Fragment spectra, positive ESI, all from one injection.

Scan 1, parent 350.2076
98.0605 100 C5H8NO+
126.0552 87 C6H8NO2+
245.1285 77 C14H17N2O2+
273.1234 20 C15H17N2O3+ (loss of C3H11NO)
305.1496 19 C16H21N2O4+ (loss of C2H7N)
277.1551 3
Result: Best formula C18H27N3O4 as [M+H]+; not identified further. It comes off at 4.3 min.

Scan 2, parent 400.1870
207.1131 100 C11H15N2O2+
179.1180 45 C10H15N2O+
227.1179 33 C14H15N2O+
255.1130 31 C15H15N2O2+
235.1078 22 C12H15N2O3+
400.1883 14 precursor
86.0970 10 C5H12N+
354.1804 8 C20H24N3O3+ (loss of CH2O2)
137.0711 8 C7H9N2O+
354.0506 6
283.1068 6 C16H15N2O3+
183.1136 5 C9H15N2O2+
91.0548 5 C7H7+
163.0732 4
Result: Best ion formula, uncertain: C21H26N3O5+. It comes off at 4.7 min.

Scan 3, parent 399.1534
399.1525 100 precursor
252.0843 67 C10H15NNaO5+
299.1366 35 C15H20N2NaO3+
155.0315 4 C5H8NaO4+
266.0112 2
86.0970 2
310.1548 2
234.0737 2
356.1606 2
225.0661 2
208.0393 2
Result: Ion C19H24N2NaO6+, likely [M+Na]+ of C19H24N2O6; structure open. Class: Carboxylic acids and derivatives. This ion alone may not settle the call. It comes off at 4.4 min.

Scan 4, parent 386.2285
128.0709 100 C6H10NO2+
241.1549 87 C12H21N2O3+
227.1392 33 C11H19N2O3+
269.1499 23 C13H21N2O4+
128.1073 21 C7H14NO+
130.0865 21 C6H12NO2+
86.0971 18 C5H12N+
255.1346 13 C12H19N2O4+
241.1904 10 C13H25N2O2+
229.1549 7 C11H21N2O3+
171.1018 6 C9H15O3+
86.0607 6 C4H8NO+
209.1288 5 C11H17N2O2+
181.1337 4
Result: Ion C18H32N3O6+, likely [M+H]+ of C18H31N3O6; structure open. It comes off at 4.6 min.

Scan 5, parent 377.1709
184.0969 100 C9H14NO3+
198.0762 73 C9H12NO4+
115.0393 69 C5H7O3+
170.0812 59 C8H12NO3+
212.0918 55 C10H14NO4+
345.1445 31 C18H21N2O5+ (loss of CH4O)
177.0884 15
359.1620 12 C19H23N2O5+ (loss of H2O)
124.0759 12 C7H10NO+
207.0990 12
152.0706 9 C8H10NO2+
120.0810 7 C8H10N+
101.0237 6 C4H5O3+
163.0728 6
Result: Ion C19H25N2O6+, likely [M+H]+ of C19H24N2O6; structure open. It comes off at 4.4 min.

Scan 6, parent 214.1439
168.1384 100 C10H18NO+ (loss of CH2O2)
130.0864 77 C6H12NO2+ (loss of C5H8O)
149.9405 41
154.1227 35 C9H16NO+ (loss of C2H4O2)
112.0760 25 C6H10NO+
131.9299 24
214.1437 17 precursor
86.0970 15 C5H12N+
182.1177 15 C10H16NO2+ (loss of CH4O)
141.1469 9
169.1419 8
186.1686 8
196.1332 7 C11H18NO2+ (loss of H2O)
90.9038 7
Result: Ion C11H20NO3+, likely [M+H]+ of C11H19NO3; structure open. It comes off at 4.5 min.

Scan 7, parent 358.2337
86.0970 100 C5H12N+
146.1176 17 C7H16NO2+
213.1235 14 C10H17N2O3+
185.1286 11 C9H17N2O2+
341.2071 6 C17H29N2O5+ (loss of NH3)
100.0398 6 C4H6NO2+
168.1019 4
259.2018 3
242.1750 3
182.1541 3
Result: Best ion formula, uncertain: C17H32N3O5+. It comes off at 4.6 min.

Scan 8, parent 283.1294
138.0550 100 C7H8NO2+
166.0499 44 C8H8NO3+
140.0706 15 C7H10NO2+
124.0395 8 C6H6NO2+
86.0970 7 C5H12N+
166.1226 7 C10H16NO+
80.0501 5 C5H6N+
138.0909 4
124.0758 4
132.1020 4
152.0342 3
110.0604 3
Result: Ion C13H19N2O5+, likely [M+H]+ of C13H18N2O5; structure open. It comes off at 4.4 min.

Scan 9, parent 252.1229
120.0810 100 C8H10N+
192.1018 55 C11H14NO2+ (loss of C2H4O2)
211.1440 54
86.0969 11 C5H12N+
180.1018 10 C10H14NO2+ (loss of C3H4O2)
198.0549 4
216.0654 4
121.0286 3
183.1491 3
234.0759 3
220.0965 2
98.0604 2
252.1237 2 precursor
Result: Ion C13H18NO4+, likely [M+H]+ of C13H17NO4; structure open. Class: Carboxylic acids and derivatives. It comes off at 4.3 min.

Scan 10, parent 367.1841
178.1228 100 C11H16NO+
367.1841 48 precursor
321.1807 33
224.1282 21 C12H18NO3+
122.0603 20 C7H8NO+
268.1155 12 C11H19NNaO5+ (loss of C5H9NO)
254.0999 9 C10H17NNaO5+
307.1647 6 C16H23N2O4+ (loss of H5NaO2)
208.1159 6
261.1599 6 C15H21N2O2+
110.0604 5 C6H8NO+
150.1278 5 C10H16N+
207.1128 5 C11H15N2O2+
129.0912 4 C7H13O2+
Result: Ion C16H28N2NaO6+, likely [M+Na]+ of C16H28N2O6; structure open. This ion alone may not settle the call. It comes off at 4.6 min.

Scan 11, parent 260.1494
115.0393 100 C5H7O3+
86.0970 47 C5H12N+
200.1283 39 C10H18NO3+ (loss of C2H4O2)
168.1020 28 C9H14NO2+ (loss of C3H8O3)
228.1232 21 C11H18NO4+ (loss of CH4O)
100.0398 16 C4H6NO2+
87.0447 13 C4H7O2+
146.1176 9 C7H16NO2+
120.0811 4 C8H10N+
219.1152 3
119.0689 2
118.0655 2
Result: Ion formula C12H22NO5+; adduct and structure open. It comes off at 4.7 min.

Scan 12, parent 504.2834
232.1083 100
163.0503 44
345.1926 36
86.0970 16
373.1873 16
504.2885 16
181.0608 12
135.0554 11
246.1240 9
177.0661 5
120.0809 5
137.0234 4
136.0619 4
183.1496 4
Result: No confident match or formula. It comes off at 4.5 min.

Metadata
Source: Alteromonas
Mass spectrometer: Q Exactive
Method: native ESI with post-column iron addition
Extract: PPL SPE, acidified to pH 2
Medium: iron-supplemented medium
Genotype: wild type
Title: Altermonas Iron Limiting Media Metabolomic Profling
